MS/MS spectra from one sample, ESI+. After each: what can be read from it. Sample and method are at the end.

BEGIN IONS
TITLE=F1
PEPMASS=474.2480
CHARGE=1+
69.033 21
70.065 31
101.059 374 C5H9O2+
123.080 22
129.054 96 C6H9O3+
133.064 37
151.075 75 C9H11O2+
161.059 20
183.101 65 C10H15O3+
193.085 37
211.096 999 C11H15O4+
264.159 134 C15H22NO3+
END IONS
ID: The ion is best explained as C26H36NO7+. Eluted at 15.0 min.

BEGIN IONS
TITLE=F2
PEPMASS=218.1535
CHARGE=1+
93.069 19
134.060 935 C8H8NO+
136.076 113 C8H10NO+
162.091 63 C10H12NO+
190.122 20
203.085 64
203.129 22
218.154 999 C14H20NO+ (precursor)
END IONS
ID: The ion is C14H20NO+. Eluted at 14.7 min.

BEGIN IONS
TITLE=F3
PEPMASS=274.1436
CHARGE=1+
93.069 127 C7H9+
94.064 98 C6H8N+
108.044 58 C6H6NO+
115.053 72 C9H7+
117.070 191 C9H9+
121.064 145 C8H9O+
135.079 86 C9H11O+
141.070 178 C11H9+
155.085 96 C12H11+
159.080 62 C11H11O+
162.091 64 C10H12NO+
177.090 64 C11H13O2+
179.085 61 C14H11+
181.088 98
182.096 999 C13H12N+
183.080 87 C13H11O+
190.086 153 C11H12NO2+
196.112 331 C14H14N+
197.095 78 C14H13O+
214.123 81
218.117 73 C13H16NO2+
224.106 100 C15H14NO+
225.089 68
242.117 186 C15H16NO2+
256.133 249 C16H18NO2+
257.117 64 C16H17O3+
259.111 57
274.141 477 C16H20NO3+ (precursor)
END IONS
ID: The ion is C16H20NO3+. Eluted at 15.2 min.
Chance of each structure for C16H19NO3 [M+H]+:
- COC1C=CC2=CCN3CCC4=C(C=C(O)OC4)C23C1: 38%
- something else: 62%

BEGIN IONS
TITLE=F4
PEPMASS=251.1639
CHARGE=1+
93.070 59 C7H9+
107.085 159 C8H11+
109.101 128 C8H13+
119.085 61 C9H11+
121.101 108 C9H13+
123.080 58 C8H11O+
131.085 124 C10H11+
133.101 82 C10H13+
135.080 504 C9H11O+
135.117 132 C10H15+
137.096 122 C9H13O+
145.101 128 C11H13+
147.117 70 C11H15+
149.096 196 C10H13O+
149.132 151 C11H17+
153.070 71
159.117 314 C12H15+
163.057 132
163.112 258
163.148 211
173.132 503 C13H17+
175.112 143 C12H15O+
177.073 131
177.127 455 C12H17O+
179.089 160
191.089 157
191.107 137 C12H15O2+
191.143 999 C13H19O+
200.156 245
201.127 233 C14H17O+
204.096 108
205.105 242
219.138 658 C14H19O2+
233.135 60
233.154 139 C15H21O2+
251.164 413 C15H23O3+ (precursor)
END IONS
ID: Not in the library, but it fragments like Methyl jasmonate (CCC=CCC1C(=O)CCC1CC(=O)OC) offset by +26.0157 = +C2H2. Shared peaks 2, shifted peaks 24. Likely C15H22O3, observed as [M+H]+. The formula is firmer than the structure. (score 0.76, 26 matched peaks). Eluted at 15.1 min.

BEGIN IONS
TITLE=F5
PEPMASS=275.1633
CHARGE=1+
145.101 231 C11H13+
152.034 206
157.100 147
159.079 160
159.116 216 C12H15+
161.095 159
173.096 472 C12H13O+
173.131 166
187.111 363 C13H15O+
197.132 152 C15H17+
201.090 237 C13H13O2+
201.128 374 C14H17O+
215.106 519 C14H15O2+
215.142 385 C15H19O+
219.100 273 C13H15O3+
229.121 172 C15H17O2+
229.158 286 C16H21O+
233.116 196 C14H17O3+
233.152 156 C15H21O2+
243.137 173 C16H19O2+
247.113 255
257.152 192 C17H21O2+
260.121 257
275.164 999 C17H23O3+ (precursor)
END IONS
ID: The ion is C17H23O3+. Eluted at 14.7 min.

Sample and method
Source given for the study: environmental samples
Mass spectrometer: Q Exactive
Preparation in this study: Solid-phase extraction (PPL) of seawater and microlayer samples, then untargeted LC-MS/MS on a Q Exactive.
Extract: solid-phase extraction (PPL)
Material: dissolved organic matter
Setting: seaspray mesocosm
Study: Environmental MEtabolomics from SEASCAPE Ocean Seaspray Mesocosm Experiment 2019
